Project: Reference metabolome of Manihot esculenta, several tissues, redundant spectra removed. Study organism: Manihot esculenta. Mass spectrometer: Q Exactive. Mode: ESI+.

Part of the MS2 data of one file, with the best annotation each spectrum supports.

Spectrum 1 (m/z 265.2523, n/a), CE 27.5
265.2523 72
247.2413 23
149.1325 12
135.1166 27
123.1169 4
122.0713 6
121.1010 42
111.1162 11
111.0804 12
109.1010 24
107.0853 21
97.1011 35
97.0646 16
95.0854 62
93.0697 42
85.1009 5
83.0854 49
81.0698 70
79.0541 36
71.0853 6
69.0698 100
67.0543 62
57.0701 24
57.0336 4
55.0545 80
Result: [M+H-H2O]+ of FA 18:1, C18H34O2; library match, given at the level the spectrum supports. The chain is known only by its carbons and double bonds. Belongs to fatty acid.
Assigned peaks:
55.0545 = C4H7+
57.0336 = C3H5O+
57.0701 = C4H9+
67.0543 = C5H7+
69.0698 = C5H9+
71.0853 = C5H11+
79.0541 = C6H7+
81.0698 = C6H9+
83.0854 = C6H11+
85.1009 = C6H13+
93.0697 = C7H9+
95.0854 = C7H11+
97.0646 = C6H9O+
97.1011 = C7H13+
107.0853 = C8H11+
109.1010 = C8H13+
111.0804 = C7H11O+
111.1162 = C8H15+
121.1010 = C9H13+
123.1169 = C9H15+
135.1166 = C10H15+
149.1325 = C11H17+
247.2413 = C18H31+ (loss of H2O)
265.2523 = precursor

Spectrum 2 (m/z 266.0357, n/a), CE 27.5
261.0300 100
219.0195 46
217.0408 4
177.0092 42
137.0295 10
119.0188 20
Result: No annotation.

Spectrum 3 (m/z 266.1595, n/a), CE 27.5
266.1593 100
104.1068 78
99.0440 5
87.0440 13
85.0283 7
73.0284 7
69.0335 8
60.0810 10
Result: The ion is C11H24NO6+. Likely class: Organooxygen compounds.
Assigned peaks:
60.0810 = C3H10N+
69.0335 = C4H5O+
73.0284 = C3H5O2+
85.0283 = C4H5O2+
87.0440 = C4H7O2+
99.0440 = C5H7O2+
104.1068 = C5H14NO+
266.1593 = precursor

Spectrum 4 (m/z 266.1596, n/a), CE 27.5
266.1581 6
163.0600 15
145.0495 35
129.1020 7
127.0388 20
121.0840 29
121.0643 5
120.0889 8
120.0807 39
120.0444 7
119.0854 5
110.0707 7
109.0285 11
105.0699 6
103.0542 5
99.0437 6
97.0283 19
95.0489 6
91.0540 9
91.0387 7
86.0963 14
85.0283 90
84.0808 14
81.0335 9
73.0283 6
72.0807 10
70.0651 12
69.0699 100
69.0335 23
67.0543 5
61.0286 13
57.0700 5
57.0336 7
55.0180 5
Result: The ion is C11H24NO6+.
Assigned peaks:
55.0180 = C3H3O+
57.0336 = C3H5O+
57.0700 = C4H9+
61.0286 = C2H5O2+
67.0543 = C5H7+
69.0335 = C4H5O+
69.0699 = C5H9+
73.0283 = C3H5O2+
81.0335 = C5H5O+
85.0283 = C4H5O2+
91.0387 = C3H7O3+
91.0540 = C7H7+
95.0489 = C6H7O+
97.0283 = C5H5O2+
99.0437 = C5H7O2+
103.0542 = C8H7+
105.0699 = C8H9+
109.0285 = C6H5O2+
119.0854 = C9H11+
121.0643 = C8H9O+
127.0388 = C6H7O3+
145.0495 = C6H9O4+
163.0600 = C6H11O5+
266.1581 = precursor

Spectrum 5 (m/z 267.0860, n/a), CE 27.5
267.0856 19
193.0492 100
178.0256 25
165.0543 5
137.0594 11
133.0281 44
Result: Likely formula C13H14O6 ([M+H]+, ion C13H15O6+). Likely class: Coumarins and derivatives.
Possible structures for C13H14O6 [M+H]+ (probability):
COc1cc2ccc(=O)oc2cc1OCC(O)CO (in silico): 18%
none of these: 82%
Assigned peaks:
133.0281 = C8H5O2+
137.0594 = C8H9O2+
165.0543 = C9H9O3+
178.0256 = C9H6O4+•
193.0492 = C10H9O4+ (loss of C3H6O2)
267.0856 = precursor

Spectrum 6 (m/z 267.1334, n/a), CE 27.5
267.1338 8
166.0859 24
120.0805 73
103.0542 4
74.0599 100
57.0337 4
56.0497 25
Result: [M+H]+ of H-Thr-Phe-OH (C13H18N2O4); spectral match. CC(O)C(N)C(=O)NC(Cc1ccccc1)C(=O)O. (Organic acids and derivatives / Carboxylic acids and derivatives).
Assigned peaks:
56.0497 = C3H6N+
57.0337 = C3H5O+
74.0599 = C3H8NO+
120.0805 = C8H10N+ phenylalanine immonium
166.0859 = C9H12NO2+ from *NC(Cc1ccccc1)C(=O)O
267.1338 = precursor

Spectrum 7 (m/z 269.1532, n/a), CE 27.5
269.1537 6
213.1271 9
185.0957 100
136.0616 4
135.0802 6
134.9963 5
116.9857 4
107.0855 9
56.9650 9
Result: The ion is C18H21O2+.
Assigned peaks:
107.0855 = C8H11+
135.0802 = C9H11O+
185.0957 = C13H13O+ (loss of C5H8O)
213.1271 = C15H17O+ (loss of C3H4O)
269.1537 = precursor

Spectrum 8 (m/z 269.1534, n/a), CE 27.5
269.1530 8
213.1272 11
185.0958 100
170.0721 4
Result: The ion is C18H21O2+.
Assigned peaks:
185.0958 = C13H13O+ (loss of C5H8O)
213.1272 = C15H17O+ (loss of C3H4O)
269.1530 = precursor

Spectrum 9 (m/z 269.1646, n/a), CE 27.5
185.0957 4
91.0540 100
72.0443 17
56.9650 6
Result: Likely formula C17H20N2O ([M+H]+, ion C17H21N2O+). Likely class: Benzene and substituted derivatives.
Possible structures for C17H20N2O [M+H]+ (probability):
1,1-dibenzyl-3,3-dimethylurea, CN(C)C(=O)N(Cc1ccccc1)Cc1ccccc1: 48%
none of these: 52%
Assigned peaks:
72.0443 = C3H6NO+
91.0540 = C7H7+
185.0957 = C13H13O+ (loss of C4H8N2)

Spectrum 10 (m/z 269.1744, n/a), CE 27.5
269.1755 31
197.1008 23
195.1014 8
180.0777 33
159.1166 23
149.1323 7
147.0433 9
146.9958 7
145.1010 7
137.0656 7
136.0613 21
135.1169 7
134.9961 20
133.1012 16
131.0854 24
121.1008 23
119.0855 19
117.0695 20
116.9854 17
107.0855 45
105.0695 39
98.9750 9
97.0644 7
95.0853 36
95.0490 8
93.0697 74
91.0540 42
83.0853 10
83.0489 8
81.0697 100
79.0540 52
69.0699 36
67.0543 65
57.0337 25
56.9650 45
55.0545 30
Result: The ion is C15H25O4+.
Assigned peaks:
55.0545 = C4H7+
57.0337 = C3H5O+
67.0543 = C5H7+
69.0699 = C5H9+
79.0540 = C6H7+
81.0697 = C6H9+
83.0489 = C5H7O+
83.0853 = C6H11+
91.0540 = C7H7+
93.0697 = C7H9+
95.0490 = C6H7O+
95.0853 = C7H11+
97.0644 = C6H9O+
105.0695 = C8H9+
107.0855 = C8H11+
117.0695 = C9H9+
119.0855 = C9H11+
121.1008 = C9H13+
131.0854 = C10H11+
133.1012 = C10H13+
135.1169 = C10H15+
145.1010 = C11H13+
147.0433 = C9H7O2+
149.1323 = C11H17+
159.1166 = C12H15+
180.0777 = C10H12O3+•
195.1014 = C11H15O3+ (loss of C4H10O)
269.1755 = precursor

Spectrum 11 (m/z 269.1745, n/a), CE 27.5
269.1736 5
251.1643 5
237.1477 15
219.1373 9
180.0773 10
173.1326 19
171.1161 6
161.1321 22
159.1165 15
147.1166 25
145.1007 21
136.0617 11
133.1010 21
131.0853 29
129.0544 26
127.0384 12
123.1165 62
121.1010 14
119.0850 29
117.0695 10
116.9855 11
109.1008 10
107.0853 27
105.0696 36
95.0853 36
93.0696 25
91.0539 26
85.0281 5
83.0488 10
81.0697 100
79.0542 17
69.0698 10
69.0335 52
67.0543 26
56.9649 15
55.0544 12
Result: The ion is C15H25O4+.
Assigned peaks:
55.0544 = C4H7+
67.0543 = C5H7+
69.0335 = C4H5O+
69.0698 = C5H9+
79.0542 = C6H7+
81.0697 = C6H9+
83.0488 = C5H7O+
85.0281 = C4H5O2+
91.0539 = C7H7+
93.0696 = C7H9+
95.0853 = C7H11+
105.0696 = C8H9+
107.0853 = C8H11+
109.1008 = C8H13+
117.0695 = C9H9+
119.0850 = C9H11+
121.1010 = C9H13+
123.1165 = C9H15+
127.0384 = C6H7O3+
129.0544 = C6H9O3+
131.0853 = C10H11+
133.1010 = C10H13+
145.1007 = C11H13+
147.1166 = C11H15+
159.1165 = C12H15+
161.1321 = C12H17+
171.1161 = C13H15+ (loss of C2H10O4)
173.1326 = C13H17+ (loss of C2H8O4)
180.0773 = C10H12O3+•
219.1373 = C14H19O2+ (loss of CH6O2)
237.1477 = C14H21O3+ (loss of CH4O)
251.1643 = C15H23O3+ (loss of H2O)
269.1736 = precursor

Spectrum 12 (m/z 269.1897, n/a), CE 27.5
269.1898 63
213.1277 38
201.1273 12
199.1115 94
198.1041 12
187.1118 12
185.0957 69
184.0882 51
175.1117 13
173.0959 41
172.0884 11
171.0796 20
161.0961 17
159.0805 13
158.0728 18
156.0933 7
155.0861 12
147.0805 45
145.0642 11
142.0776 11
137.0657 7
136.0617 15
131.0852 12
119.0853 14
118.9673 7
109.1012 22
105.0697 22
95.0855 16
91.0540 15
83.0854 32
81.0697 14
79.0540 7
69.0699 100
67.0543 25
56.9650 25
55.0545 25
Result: The ion is C19H25O+.
Assigned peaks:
55.0545 = C4H7+
67.0543 = C5H7+
69.0699 = C5H9+
79.0540 = C6H7+
81.0697 = C6H9+
83.0854 = C6H11+
91.0540 = C7H7+
95.0855 = C7H11+
105.0697 = C8H9+
109.1012 = C8H13+
119.0853 = C9H11+
131.0852 = C10H11+
142.0776 = C11H10+•
145.0642 = C10H9O+
147.0805 = C10H11O+
155.0861 = C12H11+
158.0728 = C11H10O+•
159.0805 = C11H11O+
161.0961 = C11H13O+
171.0796 = C12H11O+ (loss of C7H14)
172.0884 = C12H12O+•
173.0959 = C12H13O+ (loss of C7H12)
175.1117 = C12H15O+ (loss of C7H10)
184.0882 = C13H12O+•
185.0957 = C13H13O+ (loss of C6H12)
187.1118 = C13H15O+ (loss of C6H10)
198.1041 = C14H14O+•
199.1115 = C14H15O+ (loss of C5H10)
201.1273 = C14H17O+ (loss of C5H8)
213.1277 = C15H17O+ (loss of C4H8)
269.1898 = precursor
